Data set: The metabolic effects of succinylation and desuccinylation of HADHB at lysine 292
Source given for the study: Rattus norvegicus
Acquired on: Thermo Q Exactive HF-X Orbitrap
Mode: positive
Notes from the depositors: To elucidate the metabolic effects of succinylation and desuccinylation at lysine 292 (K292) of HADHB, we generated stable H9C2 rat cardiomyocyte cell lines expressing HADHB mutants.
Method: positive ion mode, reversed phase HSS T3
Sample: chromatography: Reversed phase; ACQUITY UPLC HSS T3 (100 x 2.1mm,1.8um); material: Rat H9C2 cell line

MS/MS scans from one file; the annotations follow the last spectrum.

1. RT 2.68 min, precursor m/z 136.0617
DOMINANT (> 20 %)	136.0619 [precursor]
MINOR (≤ 5 %)	94.0403 [C4H4N3+ loss of CH2N2], 119.0357 [C5H3N4+ loss of NH3]
2. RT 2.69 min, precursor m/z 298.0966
DOMINANT (> 20 %)	136.0621 [C5H6N5+ protonated adenine]
MINOR (≤ 5 %)	61.0111 [C2H5S+]
3. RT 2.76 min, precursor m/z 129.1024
DOMINANT (> 20 %)	57.0704 [C4H9+ loss of C2H4N2O], 74.0967 [C4H12N+ loss of C2HNO], 84.0452 [C4H6NO+ loss of C2H7N], 86.0969 [C5H12N+ loss of HNCO], 112.0762 [C6H10NO+ loss of NH3], 129.1032 [precursor]
INTERMEDIATE (5–20 %)	69.0703 [C5H9+ loss of CH4N2O], 84.0816 [C5H10N+ loss of CH3NO], 112.1119
MINOR (≤ 5 %)	83.0858
4. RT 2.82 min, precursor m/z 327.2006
DOMINANT (> 20 %)	89.0606 [C4H9O2+ (piece *CCOCCO)], 98.9850, 133.0859 [C6H13O3+ (piece *CCOCCOCCO)]
INTERMEDIATE (5–20 %)	70.0656
5. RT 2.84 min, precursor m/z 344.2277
DOMINANT (> 20 %)	89.0606 [C4H9O2+ (piece *CCOCCO)], 133.0859 [C6H13O3+ (piece *CCOCCOCCO)]
INTERMEDIATE (5–20 %)	177.1131 [C8H17O4+ (piece *CCOCCOCCOCCO)]
6. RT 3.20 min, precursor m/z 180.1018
DOMINANT (> 20 %)	62.0608 [C2H8NO+], 91.0542 [C7H7+ loss of C3H7NO2], 98.9757
INTERMEDIATE (5–20 %)	116.9856, 162.0919 [C10H12NO+ loss of H2O], 163.0755 [C10H11O2+ loss of NH3], 180.1011 [precursor]
7. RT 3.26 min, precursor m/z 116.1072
DOMINANT (> 20 %)	60.0450 [C2H6NO+ loss of C4H8], 70.0657 [C4H8N+ loss of C2H6O], 74.0968 [C4H12N+ loss of C2H2O], 74.9379, 116.1075 [precursor]
INTERMEDIATE (5–20 %)	57.0705 [C4H9+ loss of C2H5NO], 72.0452 [C3H6NO+ loss of C3H8], 92.9486, 100.0755 [C5H10NO+ loss of CH4]
8. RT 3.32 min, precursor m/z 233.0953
DOMINANT (> 20 %)	72.0813 [C4H10N+], 113.0416 [C6H9S+], 130.0697 [C6H12NS+], 130.0863 [C6H12NO2+], 216.0679, 233.0950 [precursor]
INTERMEDIATE (5–20 %)	58.9955 [C2H3S+], 84.0452 [C4H6NO+], 84.0816 [C5H10N+], 85.0113 [C4H5S+], 87.0272 [C4H7S+], 112.0394 [C5H6NO2+], 116.0163 [C4H6NOS+], 144.0118 [C5H6NO2S+ loss of C4H11NO], 162.0228 [C5H8NO3S+ loss of C4H9N], 191.9354
MINOR (≤ 5 %)	70.0657 [C4H8N+], 74.0064 [C2H4NS+], 96.0810 [C6H10N+]
9. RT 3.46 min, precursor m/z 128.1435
DOMINANT (> 20 %)	55.0548 [C4H7+ loss of C4H11N], 69.0704 [C5H9+ loss of C3H9N], 82.0653, 83.0859 [C6H11+ loss of C2H7N], 86.0970 [C5H12N+ loss of C3H6], 128.1434 [precursor]
INTERMEDIATE (5–20 %)	57.0454, 72.0446, 72.0813 [C4H10N+ loss of C4H8], 83.0607, 84.0445, 84.0811 [C5H10N+ loss of C3H8], 86.0601, 100.0755, 110.0600, 112.0764, 112.1121 [C7H14N+ loss of CH4]
MINOR (≤ 5 %)	55.9353, 57.0705 [C4H9+ loss of C4H9N], 58.0654 [C3H8N+ loss of C5H10], 59.0496, 68.0502, 73.0529, 73.0656, 83.0493, 101.0597, 111.0442, 111.0806
10. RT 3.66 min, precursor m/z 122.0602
DOMINANT (> 20 %)	94.0658 [C6H8N+ loss of CO], 122.0606 [precursor]
INTERMEDIATE (5–20 %)	80.0505 [C5H6N+ loss of C2H2O], 95.0499 [C6H7O+ loss of HCN], 104.0495 [C7H6N+ loss of H2O]
MINOR (≤ 5 %)	77.0388 [C6H5+ loss of CH3NO]
11. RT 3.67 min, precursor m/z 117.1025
DOMINANT (> 20 %)	58.0659 [C3H8N+ loss of C2H5NO], 59.0735, 70.0658 [C4H8N+ loss of CH5NO], 72.0453 [C3H6NO+ loss of C2H7N], 72.0814 [C4H10N+ loss of CH3NO], 74.0969 [C4H12N+ loss of HNCO], 100.0756 [C5H10NO+ loss of NH3], 117.1026 [precursor]
INTERMEDIATE (5–20 %)	55.0548 [C4H7+ loss of CH6N2O], 67.9353, 71.0693, 76.9338, 77.0389, 95.0500, 98.9851
MINOR (≤ 5 %)	86.0259, 105.0455, 115.0538
12. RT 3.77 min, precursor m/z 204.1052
DOMINANT (> 20 %)	58.9955 [C2H3S+], 74.0605 [C3H8NO+], 81.0703 [C6H9+], 86.9906 [C3H3OS+], 87.0446 [C4H7O2+], 100.1120 [C6H14N+], 149.0238, 158.0992, 187.0796 [C9H15O2S+ loss of NH3], 204.1062 [precursor]
INTERMEDIATE (5–20 %)	55.0183 [C3H3O+], 55.0547 [C4H7+], 57.0704 [C4H9+], 61.0114 [C2H5S+], 73.0112 [C3H5S+], 76.0219 [C2H6NS+], 79.0549 [C6H7+], 83.0858 [C6H11+], 88.0399 [C3H6NO2+], 105.0003 [C3H5O2S+ loss of C6H13N], 115.0576 [C6H11S+ loss of C3H7NO2], 116.0536 [C5H10NS+ loss of C4H8O2], 119.9784, 121.9665, 141.0726, 158.9759, 163.0189, 163.9684
13. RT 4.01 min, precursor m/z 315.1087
DOMINANT (> 20 %)	159.0922 [C10H11N2+], 184.0865 [C11H10N3+], 258.0884 [C13H12N3O3+ loss of C2H3NO], 283.0832 [C14H11N4O3+ loss of CH4O], 315.1104 [precursor]
INTERMEDIATE (5–20 %)	214.0971, 216.1123, 230.0914, 272.1033 [C14H14N3O3+ loss of HNCO]
14. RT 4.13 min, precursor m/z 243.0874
DOMINANT (> 20 %)	172.0862, 216.0780 [C11H10N3O2+ loss of HCN], 243.0860 [precursor]
INTERMEDIATE (5–20 %)	198.0646, 200.0818 [C11H10N3O+ loss of HNCO]
MINOR (≤ 5 %)	154.0412, 217.0808
15. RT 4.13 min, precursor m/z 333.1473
DOMINANT (> 20 %)	86.0063 [C3H4NS+], 97.0108 [C5H5S+], 109.1018 [C8H13+], 116.0164 [C4H6NOS+], 137.0956 [C9H13O+], 154.1216, 169.0684 [C9H13OS+], 172.1325, 184.1320, 212.1101 [C11H18NOS+], 230.1210 [C11H20NO2S+], 230.1397 [C11H20NO4+], 333.1502 [precursor]
INTERMEDIATE (5–20 %)	56.0500 [C3H6N+], 67.0549 [C5H7+], 69.0704 [C5H9+], 91.0551 [C7H7+], 93.0701 [C7H9+], 95.0859 [C7H11+], 97.0652 [C6H9O+], 119.0863 [C9H11+], 144.0121 [C5H6NO2S+], 162.0209, 177.0731 [C11H13S+], 189.0319, 195.0827, 240.1033, 298.1110 [C14H20NO4S+ loss of H2O + NH3]
16. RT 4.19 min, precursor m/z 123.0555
DOMINANT (> 20 %)	123.0554 [precursor]
INTERMEDIATE (5–20 %)	80.0498 [C5H6N+ loss of HNCO]
MINOR (≤ 5 %)	56.9653, 67.0549 [C5H7+ loss of CN2O], 70.0129, 78.0342 [C5H4N+ loss of CH3NO], 79.0180 [C5H3O+ loss of CH4N2], 79.0551, 81.0705, 82.0143, 95.0501, 95.0858, 96.0446 [C5H6NO+ loss of HCN], 100.0251, 105.0698, 106.0291 [C6H4NO+ loss of NH3]
17. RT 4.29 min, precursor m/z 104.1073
DOMINANT (> 20 %)	104.1077 [precursor]
INTERMEDIATE (5–20 %)	60.0815 [C3H10N+ protonated trimethylamine]
MINOR (≤ 5 %)	58.0659 [C3H8N+ dimethyliminium], 87.0446
18. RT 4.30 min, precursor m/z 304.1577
DOMINANT (> 20 %)	67.0551 [C5H7+], 72.0815 [C4H10N+], 76.0222 [C2H6NS+], 81.0706 [C6H9+], 87.0266 [C4H7S+], 95.0860 [C7H11+], 97.0108 [C5H5S+], 119.0864 [C9H11+], 121.1010 [C9H13+], 142.1220, 147.0804 [C10H11O+], 182.1527, 223.1160 [C13H19OS+ loss of CH7NO3], 240.1430 [C13H22NOS+ loss of CH2O2 + H2O], 258.1510, 286.1450, 304.1576 [precursor]
INTERMEDIATE (5–20 %)	56.0501 [C3H6N+], 58.9957 [C2H3S+], 69.0704 [C5H9+], 86.9908 [C3H3OS+], 93.0702 [C7H9+], 132.0112 [C4H6NO2S+], 135.1164 [C10H15+], 137.0423 [C8H9S+], 145.1018 [C11H13+], 200.1639, 205.1055 [C13H17S+ loss of CH9NO4]
19. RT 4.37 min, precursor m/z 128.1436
DOMINANT (> 20 %)	55.0549 [C4H7+ loss of C4H11N], 69.0704 [C5H9+ loss of C3H9N], 82.0653, 83.0859 [C6H11+ loss of C2H7N], 128.1435 [precursor]
INTERMEDIATE (5–20 %)	57.0455, 57.0704 [C4H9+ loss of C4H9N], 83.0609, 84.0445, 86.0970 [C5H12N+ loss of C3H6], 100.0756, 110.0596, 112.0765, 112.1119 [C7H14N+ loss of CH4]
MINOR (≤ 5 %)	58.0654 [C3H8N+ loss of C5H10], 59.0496, 67.0549 [C5H7+ loss of C3H11N], 68.0502, 71.0493, 72.0446, 72.0814 [C4H10N+ loss of C4H8], 73.0529, 73.0656, 83.0493, 84.0809 [C5H10N+ loss of C3H8], 86.0610, 101.0597, 111.0442
20. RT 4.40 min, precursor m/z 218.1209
DOMINANT (> 20 %)	55.0548 [C4H7+], 58.9956 [C2H3S+], 86.9906 [C3H3OS+], 87.0272 [C4H7S+], 95.0857 [C7H11+], 114.1279 [C7H16N+], 135.9258, 153.9364, 172.1149, 201.0937, 218.1213 [precursor]
INTERMEDIATE (5–20 %)	55.0184 [C3H3O+], 67.0549 [C5H7+], 69.0703 [C5H9+], 76.0219 [C2H6NS+], 88.0399 [C3H6NO2+], 97.1019 [C7H13+], 105.0004 [C3H5O2S+], 111.0441 [C6H7O2+], 116.0527 [C5H10NS+], 129.0733 [C7H13S+ loss of C3H7NO2], 136.9297, 151.9847, 154.9421, 155.0707, 155.0887 [C9H15S+ loss of CH5NO2], 172.9513, 173.0818
21. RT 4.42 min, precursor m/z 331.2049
DOMINANT (> 20 %)	97.0107 [C5H5S+], 210.1863 [C13H24NO+], 251.1455, 268.1709, 286.1808, 314.1754, 331.2060 [precursor]
INTERMEDIATE (5–20 %)	67.0549 [C5H7+], 76.0220 [C2H6NS+], 81.0704 [C6H9+], 83.0859 [C6H11+], 86.0062 [C3H4NS+], 87.0264 [C4H7S+], 93.0700 [C7H9+], 95.0858 [C7H11+], 98.9840, 107.0857 [C8H11+], 109.1016 [C8H13+], 132.0114 [C4H6NO2S+], 137.0419 [C8H9S+], 173.1329 [C13H17+], 225.1293, 240.1784 [C14H26NS+ loss of C2H5NO3], 285.2009 [C15H29N2OS+ loss of CH2O2]
MINOR (≤ 5 %)	58.9955 [C2H3S+], 69.0704 [C5H9+], 191.1441 [C13H19O+]
22. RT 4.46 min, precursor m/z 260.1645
DOMINANT (> 20 %)	119.0862 [C9H11+], 147.0805 [C10H11O+], 260.1661 [precursor]
INTERMEDIATE (5–20 %)	105.0698 [C8H9+], 114.0914 [C6H12NO+]
MINOR (≤ 5 %)	91.0551 [C7H7+], 117.0696 [C9H9+], 129.0703 [C10H9+]

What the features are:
1 (136.0617): The ion is C5H6N5+. (p = 1.00)
2 (298.0966): [M+H]+, C11H15N5O3S, CSCC1OC(n2cnc3c(N)ncnc32)C(O)C1O, 5'-methylthioadenosine [level 2]
3 (129.1024): The ion is C6H13N2O+.
4 (327.2006): Best structure, with high confidence: heptaethylene glycol, OCCOCCOCCOCCOCCOCCOCCO (C14H30O8, [M+H]+). Class: Organooxygen compounds.
Chance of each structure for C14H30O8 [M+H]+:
  heptaethylene glycol, OCCOCCOCCOCCOCCOCCOCCO, p=0.95
  something else, p=0.05
5 (344.2277): Best structure, with high confidence: heptaethylene glycol, OCCOCCOCCOCCOCCOCCOCCO (C14H30O8, [M+NH4]+). Class: Organooxygen compounds. (p = 0.95).
Chance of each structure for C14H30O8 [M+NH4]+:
  heptaethylene glycol, OCCOCCOCCOCCOCCOCCOCCO, p=0.95
  something else, p=0.05
6 (180.1018): Ion C10H14NO2+, likely [M+H]+ of C10H13NO2; structure open. Class: Benzene and substituted derivatives. (p = 0.97).
Chance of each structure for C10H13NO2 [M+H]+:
  2-aminoethyl 2-phenylacetate, NCCOC(=O)Cc1ccccc1, p=0.43
  N-(2-hydroxyethyl)-2-phenylacetamide, O=C(Cc1ccccc1)NCCO, p=0.05
  something else, p=0.52
7 (116.1072): The ion is C6H14NO+. (p = 0.99)
8 (233.0953): Ion C9H17N2O3S+, likely [M+H]+ of C9H16N2O3S; structure open. Class: Carboxylic acids and derivatives. (p = 0.94).
Chance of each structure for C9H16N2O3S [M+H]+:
  CCCC1NC(C(=O)NCC(=O)O)CS1 (in silico), p=0.12
  CC(C)C1NC(C(=O)NCC(=O)O)CS1 (in silico), p=0.05
  something else, p=0.83
9 (128.1435): Ion C8H18N+, likely [M+H]+ of C8H17N; structure open. (p = 0.91)
10 (122.0602): The ion is C7H8NO+. Class: Benzene and substituted derivatives. (p = 1.00)
11 (117.1025): The ion is C5H13N2O+. (p = 0.97)
12 (204.1052): Ion C9H18NO2S+, likely [M+H]+ of C9H17NO2S; structure open. Class: Carboxylic acids and derivatives.
Chance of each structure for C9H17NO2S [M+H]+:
  2-pentyl-1,3-thiazolidine-4-carboxylic acid, CCCCCC1NC(C(=O)O)CS1, p=0.27
  2-pentan-2-yl-1,3-thiazolidine-4-carboxylic acid, CCCC(C)C1NC(C(=O)O)CS1, p=0.12
  CC(C)CCC1NC(C(=O)O)CS1 (in silico), p=0.04
  CCC(C)CC1NC(C(=O)O)CS1 (in silico), p=0.03
  something else, p=0.54
13 (315.1087): Ion C15H15N4O4+, likely [M+H]+ of C15H14N4O4; structure open.
14 (243.0874): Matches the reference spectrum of lumichrome. Formula C12H10N4O2, ion [M+H]+, structure Cc1cc2nc3nc(O)nc(O)c3nc2cc1C. (Organoheterocyclic compounds > Pteridines and derivatives)
15 (333.1473): Ion C14H25N2O5S+, likely [M+H]+ of C14H24N2O5S; structure open. Class: Carboxylic acids and derivatives. (p = 0.90).
Chance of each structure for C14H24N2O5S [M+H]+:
  O=C(O)CCCCCCCC1NC(C(=O)NCC(=O)O)CS1 (in silico), p=0.17
  something else, p=0.83
16 (123.0555): Best structure, with high confidence: Nicotinamide, NC(=O)c1cccnc1 (C6H6N2O, [M+H]+). Class: Pyridines and derivatives.
Chance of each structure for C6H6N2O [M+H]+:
  Nicotinamide, NC(=O)c1cccnc1, p=0.95
  something else, p=0.05
17 (104.1073): Best structure, with high confidence: Choline, C[N+](C)(C)CCO (C5H14NO, [M]+). Class: Organonitrogen compounds. (p = 0.93).
Chance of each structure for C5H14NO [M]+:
  Choline, C[N+](C)(C)CCO, p=0.93
  something else, p=0.07
18 (304.1577): Ion C14H26NO4S+, likely [M+H]+ of C14H25NO4S; structure open.
Chance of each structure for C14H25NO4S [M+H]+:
  O=C(O)CCCCCCCCCC1NC(C(=O)O)CS1 (in silico), p=0.15
  something else, p=0.85
19 (128.1436): Ion C8H18N+, likely [M+H]+ of C8H17N; structure open.
20 (218.1209): Ion C10H20NO2S+, likely [M+H]+ of C10H19NO2S; structure open. Class: Carboxylic acids and derivatives. (p = 0.97).
Chance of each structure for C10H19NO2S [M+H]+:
  2-hexyl-1,3-thiazolidine-4-carboxylic acid, CCCCCCC1NC(C(=O)O)CS1, p=0.38
  something else, p=0.62
21 (331.2049): The ion is C16H31N2O3S+. Class: Carboxylic acids and derivatives. (p = 0.96)
22 (260.1645): The ion is C16H22NO2+.
